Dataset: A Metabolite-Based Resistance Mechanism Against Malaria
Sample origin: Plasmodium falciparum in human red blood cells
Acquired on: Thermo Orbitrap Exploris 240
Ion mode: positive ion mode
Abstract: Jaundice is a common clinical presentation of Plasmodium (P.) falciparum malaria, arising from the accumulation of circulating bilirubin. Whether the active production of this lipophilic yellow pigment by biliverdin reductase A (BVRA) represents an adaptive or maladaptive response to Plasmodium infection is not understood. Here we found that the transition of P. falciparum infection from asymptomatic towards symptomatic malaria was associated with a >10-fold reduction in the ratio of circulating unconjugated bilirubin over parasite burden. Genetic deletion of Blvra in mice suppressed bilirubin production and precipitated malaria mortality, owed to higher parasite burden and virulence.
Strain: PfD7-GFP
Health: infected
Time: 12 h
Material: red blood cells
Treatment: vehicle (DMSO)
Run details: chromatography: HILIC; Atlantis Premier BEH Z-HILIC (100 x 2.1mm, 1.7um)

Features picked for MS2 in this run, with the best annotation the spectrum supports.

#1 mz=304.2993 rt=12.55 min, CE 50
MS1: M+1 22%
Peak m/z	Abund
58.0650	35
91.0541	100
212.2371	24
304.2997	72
[M]+ of C21H38N: Benzododecinium, CCCCCCCCCCCC[N+](C)(C)Cc1ccccc1, or an isomer much like it. Class: Benzene and substituted derivatives.
Possible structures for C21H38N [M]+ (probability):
  Benzododecinium, CCCCCCCCCCCC[N+](C)(C)Cc1ccccc1: 97%
  other: 3%
Annotated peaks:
  58.0650 = C3H8N+
  91.0541 = C7H7+
  212.2371 = C14H30N+ loss of C7H8
  304.2997 = C21H38N+ (precursor)

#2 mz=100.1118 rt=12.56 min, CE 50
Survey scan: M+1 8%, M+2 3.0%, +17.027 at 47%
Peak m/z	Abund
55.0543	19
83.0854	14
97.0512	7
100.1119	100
The ion is C6H14N+.
Annotated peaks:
  55.0543 = C4H7+ loss of C2H7N
  83.0854 = C6H11+ loss of NH3
  100.1119 = C6H14N+ (precursor)

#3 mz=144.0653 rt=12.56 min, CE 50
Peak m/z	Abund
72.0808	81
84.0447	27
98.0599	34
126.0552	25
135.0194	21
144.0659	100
Likely formula C6H9NO3 ([M+H]+, ion C6H10NO3+).
Possible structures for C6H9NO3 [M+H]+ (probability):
  5,6-dimethylmorpholine-2,3-dione, CC1NC(=O)C(=O)OC1C: 15%
  4-propan-2-yl-1,3-oxazolidine-2,5-dione, CC(C)C1NC(=O)OC1=O: 5%
  Trimethadione, CN1C(=O)OC(C)(C)C1=O: 3%
  other: 77%
Annotated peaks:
  72.0808 = C4H10N+ loss of C2O3
  84.0447 = C4H6NO+ loss of C2H4O2
  98.0599 = C5H8NO+ loss of CH2O2
  126.0552 = C6H8NO2+ loss of H2O
  144.0659 = C6H10NO3+ (precursor)

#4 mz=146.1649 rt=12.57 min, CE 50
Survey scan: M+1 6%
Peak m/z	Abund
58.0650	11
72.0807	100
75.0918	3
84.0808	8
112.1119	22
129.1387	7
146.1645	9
Level 2: spermidine | C7H19N3 | [M+H]+ | NCCCCNCCCN. (Organic nitrogen compounds > Organonitrogen compounds).
Annotated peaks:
  58.0650 = C3H8N+ loss of C4H12N2
  72.0807 = C4H10N+ from *CCCCN
  75.0918 = C3H11N2+ loss of C4H9N
  129.1387 = C7H17N2+ loss of NH3
  146.1645 = C7H20N3+ (precursor)

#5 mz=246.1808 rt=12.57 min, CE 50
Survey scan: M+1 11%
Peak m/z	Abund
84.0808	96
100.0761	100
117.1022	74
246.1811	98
The ion is C11H24N3O3+. Class: Carboxylic acids and derivatives.
Annotated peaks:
  84.0808 = C5H10N+ loss of C6H14N2O3
  100.0761 = C5H10NO+ loss of C6H14N2O2
  117.1022 = C5H13N2O+ loss of C6H11NO2
  246.1811 = C11H24N3O3+ (precursor)

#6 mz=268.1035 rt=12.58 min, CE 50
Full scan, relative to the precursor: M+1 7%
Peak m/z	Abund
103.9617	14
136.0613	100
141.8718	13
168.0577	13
The ion is C10H14N5O4+.
Possible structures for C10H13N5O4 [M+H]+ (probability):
  2-(hydroxymethyl)-5-(2-imino-1H-purin-9-yl)oxolane-3,4-diol, N=c1nc2c(c[nH]1)ncn2C1OC(CO)C(O)C1O: 15%
  Adenosine, Nc1ncnc2c1ncn2C1OC(CO)C(O)C1O: 6%
  2-(6-aminopurin-9-yl)oxane-3,4,5-triol, Nc1ncnc2c1ncn2C1OCC(O)C(O)C1O: 5%
  other: 74%
Annotated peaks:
  136.0613 = C5H6N5+ loss of C5H8O4

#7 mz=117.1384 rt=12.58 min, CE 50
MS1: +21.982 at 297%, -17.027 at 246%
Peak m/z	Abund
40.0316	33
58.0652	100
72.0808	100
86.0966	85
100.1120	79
Likely formula C6H16N2 ([M+H]+, ion C6H17N2+). Class: Organonitrogen compounds.
Annotated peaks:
  58.0652 = C3H8N+ loss of C3H9N
  72.0808 = C4H10N+ loss of C2H7N
  86.0966 = C5H12N+ loss of CH5N
  100.1120 = C6H14N+ loss of NH3

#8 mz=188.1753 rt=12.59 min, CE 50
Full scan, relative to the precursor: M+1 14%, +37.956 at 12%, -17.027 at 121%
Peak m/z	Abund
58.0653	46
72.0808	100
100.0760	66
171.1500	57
Likely formula C9H21N3O ([M+H]+, ion C9H22N3O+).
Possible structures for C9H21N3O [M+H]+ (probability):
  N1-Acetylspermidine, CC(=O)NCCCNCCCCN: 22%
  N8-Acetylspermidine, CC(=O)NCCCCNCCCN: 4%
  other: 74%
Annotated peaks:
  58.0653 = C3H8N+ loss of C6H14N2O
  72.0808 = C4H10N+ loss of C5H12N2O
  100.0760 = C5H10NO+ loss of C4H12N2
  171.1500 = C9H19N2O+ loss of NH3

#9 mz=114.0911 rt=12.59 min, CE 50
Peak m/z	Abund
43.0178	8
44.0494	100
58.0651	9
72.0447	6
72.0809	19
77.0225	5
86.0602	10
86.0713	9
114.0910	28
The ion is C6H12NO+.
Annotated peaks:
  43.0178 = C2H3O+ loss of C4H9N
  44.0494 = C2H6N+ loss of C4H6O
  58.0651 = C3H8N+ loss of C3H4O
  72.0447 = C3H6NO+ loss of C3H6
  72.0809 = C4H10N+ loss of C2H2O
  86.0602 = C4H8NO+ loss of C2H4
  114.0910 = C6H12NO+ (precursor)

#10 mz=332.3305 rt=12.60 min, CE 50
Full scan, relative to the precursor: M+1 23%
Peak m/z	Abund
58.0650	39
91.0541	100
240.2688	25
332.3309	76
The ion is C23H42N+. Class: Benzene and substituted derivatives.
Annotated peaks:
  58.0650 = C3H8N+
  91.0541 = C7H7+
  240.2688 = C16H34N+ loss of C7H8
  332.3309 = C23H42N+ (precursor)

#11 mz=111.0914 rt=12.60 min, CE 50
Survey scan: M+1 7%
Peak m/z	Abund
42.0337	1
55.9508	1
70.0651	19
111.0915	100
The ion is C6H11N2+.
Annotated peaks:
  42.0337 = C2H4N+ loss of C4H7N
  70.0651 = C4H8N+ loss of C2H3N
  111.0915 = C6H11N2+ (precursor)

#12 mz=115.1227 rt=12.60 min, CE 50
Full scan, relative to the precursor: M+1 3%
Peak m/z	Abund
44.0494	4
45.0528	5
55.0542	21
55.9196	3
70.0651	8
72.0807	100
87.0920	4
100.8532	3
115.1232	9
Likely formula C6H14N2 ([M+H]+, ion C6H15N2+).
Possible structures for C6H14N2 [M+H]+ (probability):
  2,4,5-trimethylimidazolidine, CC1NC(C)C(C)N1: 5%
  2-methyl-1,3-diazepane, CC1NCCCCN1: 4%
  N'-ethenylbutane-1,4-diamine, C=CNCCCCN: 4%
  2-(aziridin-1-yl)-2-methylpropan-1-amine, CC(C)(CN)N1CC1: 3%
  other: 84%
Annotated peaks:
  44.0494 = C2H6N+ loss of C4H9N
  55.0542 = C4H7+ loss of C2H8N2
  70.0651 = C4H8N+ loss of C2H7N
  72.0807 = C4H10N+ loss of C2H5N
  87.0920 = C4H11N2+ loss of C2H4
  115.1232 = C6H15N2+ (precursor)
